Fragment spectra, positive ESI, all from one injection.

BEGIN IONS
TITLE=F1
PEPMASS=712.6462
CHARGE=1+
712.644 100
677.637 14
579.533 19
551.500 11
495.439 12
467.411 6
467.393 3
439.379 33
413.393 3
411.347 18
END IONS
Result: Composition C43H86NO6+; not identified further. Confidence 1.00. It comes off at 570 s.
Peak formulas, by exact mass: 411.347 C25H47O4+ | 439.379 C27H51O4+ | 467.411 C29H55O4+ | 495.439 C31H59O4+ | 551.500 C35H67O4+ loss of C8H19NO2 | 579.533 C37H71O4+ loss of C6H15NO2 | 712.644 C43H86NO6+ precursor

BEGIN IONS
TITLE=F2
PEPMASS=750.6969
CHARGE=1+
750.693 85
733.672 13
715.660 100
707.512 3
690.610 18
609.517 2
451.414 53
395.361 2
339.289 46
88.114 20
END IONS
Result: Composition C47H92NO5+; not identified further. Class: Glycerolipids. Confidence 1.00. It comes off at 578 s.
Peak formulas, by exact mass: 339.289 C21H39O3+ | 451.414 C29H55O3+ | 715.660 C47H87O4+ loss of H2O + NH3 | 733.672 C47H89O5+ loss of NH3 | 750.693 C47H92NO5+ precursor

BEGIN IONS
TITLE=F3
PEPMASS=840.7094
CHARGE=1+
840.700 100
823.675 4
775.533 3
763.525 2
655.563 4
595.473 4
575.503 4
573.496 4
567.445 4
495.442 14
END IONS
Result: Composition C53H94NO6+; not identified further. Confidence 0.98. It comes off at 581 s.
Peak formulas, by exact mass: 495.442 C31H59O4+ | 567.445 C37H59O4+ | 575.503 C37H67O4+ | 595.473 C39H63O4+ | 655.563 C43H75O4+ loss of C10H19NO2 | 823.675 C53H91O6+ loss of NH3 | 840.700 C53H94NO6+ precursor

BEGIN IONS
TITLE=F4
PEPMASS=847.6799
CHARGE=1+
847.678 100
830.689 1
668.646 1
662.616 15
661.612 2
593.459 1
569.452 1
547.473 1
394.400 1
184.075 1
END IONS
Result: Best ion formula, uncertain: C53H92NaO6+. It comes off at 586 s.

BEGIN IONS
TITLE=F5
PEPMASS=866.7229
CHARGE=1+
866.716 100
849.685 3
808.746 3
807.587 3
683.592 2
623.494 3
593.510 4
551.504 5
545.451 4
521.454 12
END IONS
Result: Composition C55H96NO6+; not identified further. Confidence 0.97. It comes off at 589 s.
Peak formulas, by exact mass: 521.454 C33H61O4+ | 551.504 C35H67O4+ | 593.510 C37H69O5+ | 866.716 C55H96NO6+ precursor

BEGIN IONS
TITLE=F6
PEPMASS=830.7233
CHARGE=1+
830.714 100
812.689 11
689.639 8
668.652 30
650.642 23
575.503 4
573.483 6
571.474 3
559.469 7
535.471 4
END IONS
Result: The ion is best explained as C52H96NO6+. It comes off at 591 s.
Peak formulas, by exact mass: 535.471 C34H63O4+ | 559.469 C36H63O4+ | 571.474 C37H63O4+ | 573.483 C37H65O4+ | 575.503 C37H67O4+ | 650.642 C42H84NO3+ loss of C10H12O3 | 668.652 C42H86NO4+ loss of C10H10O2 | 830.714 C52H96NO6+ precursor

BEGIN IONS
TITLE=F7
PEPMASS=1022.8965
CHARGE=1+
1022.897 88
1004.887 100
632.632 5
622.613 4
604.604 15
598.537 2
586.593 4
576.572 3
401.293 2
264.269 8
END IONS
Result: Ion C62H120NO9+, likely [M+H]+ of C62H119NO9; structure open. Class: Sphingolipids. Confidence 0.96. It comes off at 594 s.
Peak formulas, by exact mass: 264.269 C18H34N+ | 586.593 C40H76NO+ | 604.604 C40H78NO2+ | 622.613 C40H80NO3+ | 632.632 C42H82NO2+ | 1004.887 C62H118NO8+ loss of H2O | 1022.897 C62H120NO9+ precursor
Chance of each structure for C62H119NO9 [M+H]+: 0.20 CCCCCCCCCCCCCC=CC(O)C(COC1OC(CO)C(O)C(O)C1OC(=O)CCCCCCCCCCCCCCC)NC(=O)CCCCCCCCCCCCCCCCCCCCC (in silico) | 0.04 CCCCCCCCCCCCCC=CC(O)C(COC1OC(COC(=O)CCCCCCCCCCCCCCC)C(O)C(O)C1O)NC(=O)CCCCCCCCCCCCCCCCCCCCC (in silico) | 0.76 none of these

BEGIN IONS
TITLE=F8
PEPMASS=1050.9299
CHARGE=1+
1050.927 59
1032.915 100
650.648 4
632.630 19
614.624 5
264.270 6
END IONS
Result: Ion C64H124NO9+, likely [M+H]+ of C64H123NO9; structure open. Class: Sphingolipids. Confidence 0.94. It comes off at 610 s.
Peak formulas, by exact mass: 264.270 C18H34N+ | 614.624 C42H80NO+ | 632.630 C42H82NO2+ | 1032.915 C64H122NO8+ loss of H2O | 1050.927 C64H124NO9+ precursor
Chance of each structure for C64H123NO9 [M+H]+: 0.17 CCCCCCCCCCCCCC=CC(O)C(COC1OC(CO)C(O)C(O)C1OC(=O)CCCCCCCCCCCCCCC)NC(=O)CCCCCCCCCCCCCCCCCCCCCCC (in silico) | 0.07 CCCCCCCCCCCCCC=CC(O)C(COC1OC(COC(=O)CCCCCCCCCCCCCCC)C(O)C(O)C1O)NC(=O)CCCCCCCCCCCCCCCCCCCCCCC (in silico) | 0.76 none of these

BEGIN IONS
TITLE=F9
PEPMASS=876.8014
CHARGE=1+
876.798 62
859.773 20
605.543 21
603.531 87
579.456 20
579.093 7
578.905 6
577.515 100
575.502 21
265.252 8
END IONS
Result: Composition C55H106NO6+; not identified further. Class: Glycerolipids. Confidence 0.99. It comes off at 634 s.
Peak formulas, by exact mass: 265.252 C18H33O+ | 575.502 C37H67O4+ | 577.515 C37H69O4+ | 603.531 C39H71O4+ | 859.773 C55H103O6+ loss of NH3 | 876.798 C55H106NO6+ precursor

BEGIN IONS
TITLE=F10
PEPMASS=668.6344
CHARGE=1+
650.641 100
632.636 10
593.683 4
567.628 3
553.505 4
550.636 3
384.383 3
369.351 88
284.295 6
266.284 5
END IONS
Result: CE 18:1, C45H78O2, [M+NH4]+; cholesteryl ester by its class-specific fragments. Double-bond position and branching are not determined. It comes off at 661 s.
Peak formulas, by exact mass: 266.284 C18H36N+ | 284.295 C18H38NO+ | 369.351 C27H45+

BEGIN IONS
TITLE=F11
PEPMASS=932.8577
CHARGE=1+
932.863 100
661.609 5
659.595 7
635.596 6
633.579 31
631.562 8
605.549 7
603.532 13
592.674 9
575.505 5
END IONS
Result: Composition C59H114NO6+; not identified further. Class: Glycerolipids. Confidence 1.00. It comes off at 665 s.
Peak formulas, by exact mass: 575.505 C37H67O4+ | 592.674 C41H86N+ | 603.532 C39H71O4+ | 605.549 C39H73O4+ | 631.562 C41H75O4+ | 633.579 C41H77O4+ | 635.596 C41H79O4+ | 659.595 C43H79O4+ | 661.609 C43H81O4+ | 932.863 C59H114NO6+ precursor

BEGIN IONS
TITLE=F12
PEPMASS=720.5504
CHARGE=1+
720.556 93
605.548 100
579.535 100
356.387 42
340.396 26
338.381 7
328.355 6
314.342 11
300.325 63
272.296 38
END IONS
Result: [M+H]+ of PE 34:0, C39H78NO8P (rule-based lipid annotation). Sum composition; the individual chains are not resolved. It comes off at 743 s.
Peak formulas, by exact mass: 272.296 C17H38NO+ | 300.325 C19H42NO+ | 314.342 C20H44NO+ | 328.355 C21H46NO+ | 338.381 C23H48N+ | 340.396 C23H50N+ | 356.387 C23H50NO+ | 579.535 C37H71O4+ loss of C2H8NO4P | 720.556 C39H79NO8P+ precursor

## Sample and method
Species: Mus musculus
This injection: time: 24 weeks of age; material: dorsal root ganglia; treatment: control diet; strain: C57BL/6
Data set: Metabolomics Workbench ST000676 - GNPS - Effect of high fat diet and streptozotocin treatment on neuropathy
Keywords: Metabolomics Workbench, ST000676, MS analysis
